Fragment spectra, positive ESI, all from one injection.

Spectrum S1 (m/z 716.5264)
95.057 -> 10; 120.942 -> 14; 123.093 -> 8; 263.223 -> 24 <C14H31O4+>; 337.267 -> 11; 575.501 -> 74 <C37H67O4+ (C2H8NO4P lost)>; 576.503 -> 39; 577.516 -> 25; 599.502 -> 98; 600.508 -> 32; 601.513 -> 8; 621.485 -> 100 <C34H70O7P+ (C5H5NO lost)>; 622.488 -> 25; 623.498 -> 10 <C34H72O7P+ (C5H3NO lost)>
Result: Lipid: PE 34:2 (C39H74NO8P, [M+H]+). Retention time: 6.5 min.

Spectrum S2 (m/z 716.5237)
95.058 -> 10; 109.076 -> 11; 120.942 -> 21; 263.222 -> 17 <C14H31O4+>; 575.503 -> 94 <C37H67O4+ (C2H8NO4P lost)>; 576.507 -> 38; 577.513 -> 30; 578.522 -> 10; 599.501 -> 93; 600.505 -> 37; 621.486 -> 100 <C34H70O7P+ (C5H5NO lost)>; 622.489 -> 30; 623.503 -> 10; 713.597 -> 12
Result: Fragments are those of a phosphatidylethanolamine. Mass fits PE 34:2, C39H74NO8P, as [M+H]+. Retention time: 6.5 min.

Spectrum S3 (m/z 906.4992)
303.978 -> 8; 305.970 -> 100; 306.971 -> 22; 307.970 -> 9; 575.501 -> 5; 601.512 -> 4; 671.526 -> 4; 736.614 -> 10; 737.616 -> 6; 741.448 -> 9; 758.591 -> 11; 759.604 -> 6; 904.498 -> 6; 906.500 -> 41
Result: No confident match or formula. Retention time: 7.0 min.

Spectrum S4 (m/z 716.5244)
81.041 -> 4; 95.058 -> 7; 109.075 -> 6; 239.222 -> 6; 263.223 -> 5 <C14H31O4+>; 306.269 -> 5; 337.266 -> 5; 575.502 -> 100 <C37H67O4+ (C2H8NO4P lost)>; 576.506 -> 47; 577.516 -> 25; 578.521 -> 9; 599.505 -> 15; 600.507 -> 6; 621.485 -> 15 <C34H70O7P+ (C5H5NO lost)>
Result: PE 34:2, C39H74NO8P, [M+H]+; phosphatidylethanolamine by its class-specific fragments. Sum composition; the individual chains are not resolved. Retention time: 7.0 min.

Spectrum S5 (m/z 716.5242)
81.041 -> 8; 120.941 -> 12; 239.220 -> 11; 263.223 -> 13 <C14H31O4+>; 313.266 -> 7; 575.502 -> 100 <C37H67O4+ (C2H8NO4P lost)>; 576.505 -> 50; 577.517 -> 92 <C37H69O4+ (C2H6NO4P lost)>; 578.521 -> 31; 599.503 -> 56; 600.508 -> 17; 601.514 -> 9; 621.484 -> 50 <C34H70O7P+ (C5H5NO lost)>; 622.490 -> 12
Result: phosphatidylethanolamine; PE 34:2; C39H74NO8P; [M+H]+. Retention time: 6.8 min.

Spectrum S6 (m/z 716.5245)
95.059 -> 10; 123.093 -> 8; 239.223 -> 8; 263.224 -> 10 <C17H29NO+•>; 276.255 -> 23 <C15H34NO3+>; 516.477 -> 8 <C34H62NO2+>; 575.503 -> 100 <C37H67O4+ (C2H8NO4P lost)>; 576.506 -> 49; 577.516 -> 56 <C37H69O4+ (C2H6NO4P lost)>; 578.519 -> 16; 599.504 -> 32; 600.507 -> 15; 621.486 -> 28 <C34H70O7P+ (C5H5NO lost)>; 622.489 -> 10
Result: Fragments are those of a phosphatidylethanolamine. Mass fits PE 34:2, C39H74NO8P, as [M+H]+. Retention time: 6.9 min.

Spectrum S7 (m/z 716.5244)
95.059 -> 11; 120.942 -> 23; 137.110 -> 8; 263.223 -> 16 <C14H31O4+>; 337.266 -> 11; 575.501 -> 93 <C37H67O4+ (C2H8NO4P lost)>; 576.504 -> 39; 577.514 -> 15; 599.504 -> 93; 600.504 -> 30; 601.520 -> 12; 621.485 -> 100 <C34H70O7P+ (C5H5NO lost)>; 622.491 -> 31; 623.499 -> 9 <C34H72O7P+ (C5H3NO lost)>
Result: phosphatidylethanolamine; PE 34:2; C39H74NO8P; [M+H]+. Retention time: 6.5 min.

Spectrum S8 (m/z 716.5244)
95.059 -> 9; 109.076 -> 6; 120.942 -> 7; 123.093 -> 7; 239.224 -> 8; 263.222 -> 11 <C14H31O4+>; 575.501 -> 100 <C37H67O4+ (C2H8NO4P lost)>; 576.506 -> 43; 577.516 -> 65; 578.521 -> 23; 599.503 -> 33; 600.506 -> 12; 621.485 -> 36 <C34H70O7P+ (C5H5NO lost)>; 622.490 -> 8
Result: phosphatidylethanolamine; PE 34:2; C39H74NO8P; [M+H]+. Retention time: 6.9 min.

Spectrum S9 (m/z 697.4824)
95.058 -> 6; 109.075 -> 8; 123.093 -> 10; 154.988 -> 7; 263.224 -> 20; 264.227 -> 6; 337.263 -> 14; 338.268 -> 8; 575.501 -> 7 <C37H67O4+ (C2H3O4P lost)>; 597.485 -> 12 <C39H65O4+ (H5O4P lost)>; 599.503 -> 100 <C39H67O4+ (H3PO4 lost)>; 600.507 -> 48; 601.515 -> 24; 695.463 -> 9
Result: Ion C39H70O8P+, likely [M+H]+ of C39H69O8P; structure open. Confidence 0.93. Retention time: 6.8 min.

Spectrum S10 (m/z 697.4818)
81.041 -> 7; 109.076 -> 7; 123.092 -> 8; 154.989 -> 8 <C6H4O3P+>; 245.212 -> 8 <C14H29O3+>; 263.223 -> 17 <C14H31O4+>; 337.263 -> 16; 561.483 -> 10; 575.497 -> 7; 597.482 -> 6; 599.502 -> 100 <C39H67O4+ (H3PO4 lost)>; 600.503 -> 38; 601.518 -> 19 <C39H69O4+ (HO4P lost)>; 602.525 -> 6
Result: Ion C39H70O8P+, likely [M+H]+ of C39H69O8P; structure open. Likely class: Glycerophospholipids. Confidence 0.93. Retention time: 6.1 min.

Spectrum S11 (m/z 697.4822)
95.059 -> 7; 109.075 -> 5; 123.092 -> 5; 133.079 -> 7; 137.110 -> 5; 154.990 -> 12 <C6H4O3P+>; 263.224 -> 19; 337.264 -> 22; 561.485 -> 15 <C36H65O4+ (C3H5O4P lost)>; 575.508 -> 5; 597.483 -> 8; 599.503 -> 100 <C39H67O4+ (H3PO4 lost)>; 600.507 -> 55; 601.514 -> 27
Result: Ion C39H70O8P+, likely [M+H]+ of C39H69O8P; structure open. Confidence 0.93. Retention time: 6.2 min.

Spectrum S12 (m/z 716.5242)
120.941 -> 16; 263.222 -> 12 <C14H31O4+>; 337.265 -> 8; 439.217 -> 8; 575.503 -> 82 <C37H67O4+ (C2H8NO4P lost)>; 576.507 -> 38; 577.516 -> 51 <C37H69O4+ (C2H6NO4P lost)>; 578.518 -> 9; 599.502 -> 100; 600.509 -> 36 <C35H71NO4P+ (C4H4O4 lost)>; 601.515 -> 13; 621.485 -> 84 <C34H70O7P+ (C5H5NO lost)>; 622.486 -> 31; 623.497 -> 10
Result: Fragments are those of a phosphatidylethanolamine. Mass fits PE 34:2, C39H74NO8P, as [M+H]+. Retention time: 6.6 min.

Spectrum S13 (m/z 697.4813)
95.057 -> 11; 109.076 -> 7; 123.094 -> 8; 154.991 -> 8; 245.212 -> 9 <C14H29O3+>; 263.223 -> 19 <C14H31O4+>; 337.261 -> 13; 561.485 -> 9 <C36H65O4+ (C3H5O4P lost)>; 575.499 -> 7; 597.487 -> 7 <C39H65O4+ (H5O4P lost)>; 599.503 -> 100 <C39H67O4+ (H3PO4 lost)>; 600.507 -> 48; 601.518 -> 29 <C39H69O4+ (HO4P lost)>; 602.518 -> 6
Result: Ion C39H70O8P+, likely [M+H]+ of C39H69O8P; structure open. Confidence 0.94. Retention time: 6.1 min.

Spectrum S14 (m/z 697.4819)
95.059 -> 14; 109.074 -> 8; 123.093 -> 6; 135.094 -> 9; 154.989 -> 10 <C6H4O3P+>; 263.222 -> 26 <C14H31O4+>; 337.265 -> 18; 575.503 -> 14 <C37H67O4+ (C2H3O4P lost)>; 576.507 -> 6; 597.484 -> 15; 598.488 -> 9; 599.502 -> 100 <C39H67O4+ (H3PO4 lost)>; 600.506 -> 61; 601.515 -> 35
Result: Ion C39H70O8P+, likely [M+H]+ of C39H69O8P; structure open. Confidence 0.94. Retention time: 6.9 min.

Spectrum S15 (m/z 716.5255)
95.058 -> 7; 109.076 -> 5; 123.092 -> 5; 239.223 -> 6; 263.223 -> 9; 306.267 -> 6; 313.262 -> 5; 337.264 -> 5; 575.502 -> 100 <C37H67O4+ (C2H8NO4P lost)>; 576.505 -> 46; 577.513 -> 31; 578.519 -> 9; 599.501 -> 13; 621.486 -> 12 <C34H70O7P+ (C5H5NO lost)>
Result: PE 34:2, C39H74NO8P, [M+H]+; phosphatidylethanolamine by its class-specific fragments. Retention time: 7.0 min.

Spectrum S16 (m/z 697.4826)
95.059 -> 11; 109.076 -> 7; 245.215 -> 10; 263.224 -> 19; 264.228 -> 7; 337.263 -> 20; 338.265 -> 7; 561.482 -> 13; 575.505 -> 6 <C37H67O4+ (C2H3O4P lost)>; 597.487 -> 9 <C39H65O4+ (H5O4P lost)>; 599.504 -> 100 <C39H67O4+ (H3PO4 lost)>; 600.505 -> 46; 601.517 -> 24 <C39H69O4+ (HO4P lost)>; 602.522 -> 7
Result: Ion C39H70O8P+, likely [M+H]+ of C39H69O8P; structure open. Confidence 0.93. Retention time: 6.2 min.

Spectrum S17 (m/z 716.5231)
109.074 -> 9; 120.940 -> 10; 123.093 -> 10; 239.222 -> 9; 263.223 -> 16 <C14H31O4+>; 460.361 -> 16; 498.376 -> 11; 575.501 -> 100 <C37H67O4+ (C2H8NO4P lost)>; 576.504 -> 39; 599.503 -> 74; 600.506 -> 34; 601.510 -> 11; 621.485 -> 83 <C34H70O7P+ (C5H5NO lost)>; 622.490 -> 29
Result: Fragments are those of a phosphatidylethanolamine. Mass fits PE 34:2, C39H74NO8P, as [M+H]+. Sum composition; the individual chains are not resolved. Retention time: 6.3 min.

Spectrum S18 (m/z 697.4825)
83.057 -> 6; 95.058 -> 16; 109.076 -> 7; 263.224 -> 15; 337.266 -> 20; 338.269 -> 6; 575.498 -> 12; 576.506 -> 6; 597.491 -> 8 <C39H65O4+ (H5O4P lost)>; 599.501 -> 100 <C39H67O4+ (H3PO4 lost)>; 600.507 -> 48; 601.516 -> 28 <C39H69O4+ (HO4P lost)>; 602.526 -> 5; 695.462 -> 6
Result: Ion C39H70O8P+, likely [M+H]+ of C39H69O8P; structure open. Confidence 0.93. Retention time: 6.8 min.

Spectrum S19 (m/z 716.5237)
120.941 -> 26; 236.135 -> 10; 263.224 -> 16 <C17H29NO+•>; 337.262 -> 16 <C20H35NO3+•>; 460.361 -> 32; 498.373 -> 11 <C28H53NO4P+>; 575.502 -> 93 <C37H67O4+ (C2H8NO4P lost)>; 576.504 -> 45; 577.512 -> 16; 599.501 -> 100; 600.506 -> 37; 601.515 -> 14; 621.486 -> 90 <C34H70O7P+ (C5H5NO lost)>; 622.489 -> 26
Result: PE 34:2, C39H74NO8P, [M+H]+; phosphatidylethanolamine by its class-specific fragments. Only the total of carbons and double bonds is known. Retention time: 6.3 min.

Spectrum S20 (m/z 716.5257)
95.058 -> 6; 109.076 -> 5; 239.222 -> 8; 263.225 -> 6; 306.268 -> 6; 337.263 -> 3; 575.502 -> 100 <C37H67O4+ (C2H8NO4P lost)>; 576.506 -> 45; 577.516 -> 30; 578.518 -> 9; 599.503 -> 15; 600.505 -> 5; 621.484 -> 14 <C34H70O7P+ (C5H5NO lost)>; 622.485 -> 5
Result: [M+H]+ of PE 34:2, C39H74NO8P (rule-based lipid annotation). Only the total of carbons and double bonds is known. Retention time: 7.0 min.

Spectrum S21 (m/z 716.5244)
95.059 -> 8; 109.076 -> 6; 123.093 -> 5; 239.222 -> 7; 263.224 -> 7; 306.269 -> 5; 575.502 -> 100 <C37H67O4+ (C2H8NO4P lost)>; 576.505 -> 49; 577.516 -> 31 <C37H69O4+ (C2H6NO4P lost)>; 578.520 -> 10; 599.502 -> 15; 600.508 -> 6; 621.485 -> 18 <C34H70O7P+ (C5H5NO lost)>; 622.490 -> 6
Result: [M+H]+ of PE 34:2, C39H74NO8P (rule-based lipid annotation). Retention time: 7.0 min.

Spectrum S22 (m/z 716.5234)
109.076 -> 8; 120.942 -> 18; 263.224 -> 16 <C17H29NO+•>; 337.266 -> 9; 457.227 -> 8; 575.502 -> 66 <C37H67O4+ (C2H8NO4P lost)>; 576.505 -> 35; 577.513 -> 39; 578.528 -> 9; 599.503 -> 100; 600.505 -> 25; 601.512 -> 12; 621.486 -> 74 <C34H70O7P+ (C5H5NO lost)>; 622.485 -> 27
Result: [M+H]+ of PE 34:2, C39H74NO8P (rule-based lipid annotation). Sum composition; the individual chains are not resolved. Retention time: 6.5 min.

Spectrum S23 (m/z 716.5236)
95.058 -> 8; 121.076 -> 7; 123.093 -> 11; 239.222 -> 9; 263.223 -> 13 <C17H29NO+•>; 575.501 -> 100 <C37H67O4+ (C2H8NO4P lost)>; 576.506 -> 46; 577.516 -> 77; 578.522 -> 25; 599.502 -> 39; 600.504 -> 12; 601.512 -> 9; 621.484 -> 41 <C34H70O7P+ (C5H5NO lost)>; 622.489 -> 14
Result: Level 3: PE 34:2 | C39H74NO8P | [M+H]+. Only the total of carbons and double bonds is known. Retention time: 6.8 min.

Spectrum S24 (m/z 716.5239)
95.058 -> 8; 109.076 -> 6; 239.223 -> 8; 263.223 -> 8; 276.256 -> 10; 306.266 -> 6; 575.502 -> 100 <C37H67O4+ (C2H8NO4P lost)>; 576.506 -> 51; 577.516 -> 39 <C37H69O4+ (C2H6NO4P lost)>; 578.519 -> 13; 599.503 -> 18; 600.508 -> 7; 621.484 -> 18 <C34H70O7P+ (C5H5NO lost)>; 622.490 -> 6
Result: PE 34:2, C39H74NO8P, [M+H]+; phosphatidylethanolamine by its class-specific fragments. Retention time: 6.9 min.

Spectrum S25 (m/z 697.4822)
95.059 -> 5; 109.075 -> 9; 121.077 -> 5; 123.092 -> 5; 245.213 -> 6; 263.223 -> 18; 337.264 -> 15; 338.266 -> 6; 575.498 -> 8; 597.484 -> 9; 599.502 -> 100 <C39H67O4+ (H3PO4 lost)>; 600.507 -> 46; 601.513 -> 15; 602.519 -> 9
Result: Ion C39H70O8P+, likely [M+H]+ of C39H69O8P; structure open. Likely class: Glycerophospholipids. Confidence 0.94. Retention time: 6.8 min.

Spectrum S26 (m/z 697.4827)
95.058 -> 8; 135.094 -> 8; 137.109 -> 6; 154.991 -> 6; 245.213 -> 8; 263.223 -> 20 <C14H31O4+>; 337.264 -> 15; 338.266 -> 7; 561.484 -> 13; 597.485 -> 7 <C39H65O4+ (H5O4P lost)>; 599.501 -> 100 <C39H67O4+ (H3PO4 lost)>; 600.508 -> 53; 601.517 -> 27 <C39H69O4+ (HO4P lost)>; 602.519 -> 8
Result: Ion C39H70O8P+, likely [M+H]+ of C39H69O8P; structure open. Confidence 0.93. Retention time: 6.1 min.

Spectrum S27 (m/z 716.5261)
95.059 -> 11; 120.941 -> 20; 123.093 -> 8; 263.223 -> 22 <C17H29NO+•>; 460.360 -> 10; 575.500 -> 88; 576.506 -> 40; 577.513 -> 14; 599.503 -> 100; 600.507 -> 32; 601.511 -> 13; 621.484 -> 85 <C34H70O7P+ (C5H5NO lost)>; 622.487 -> 30; 623.496 -> 8
Result: Level 3: PE 34:2 | C39H74NO8P | [M+H]+. Retention time: 6.4 min.

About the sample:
Source given for the study: Several mushrooms species
Acquired on: impact HD
Extract: methanol
Material: mushroom fruiting body tissue
Setting: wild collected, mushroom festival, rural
Title: Mount Pisgah Mushrooms 2019 Samples
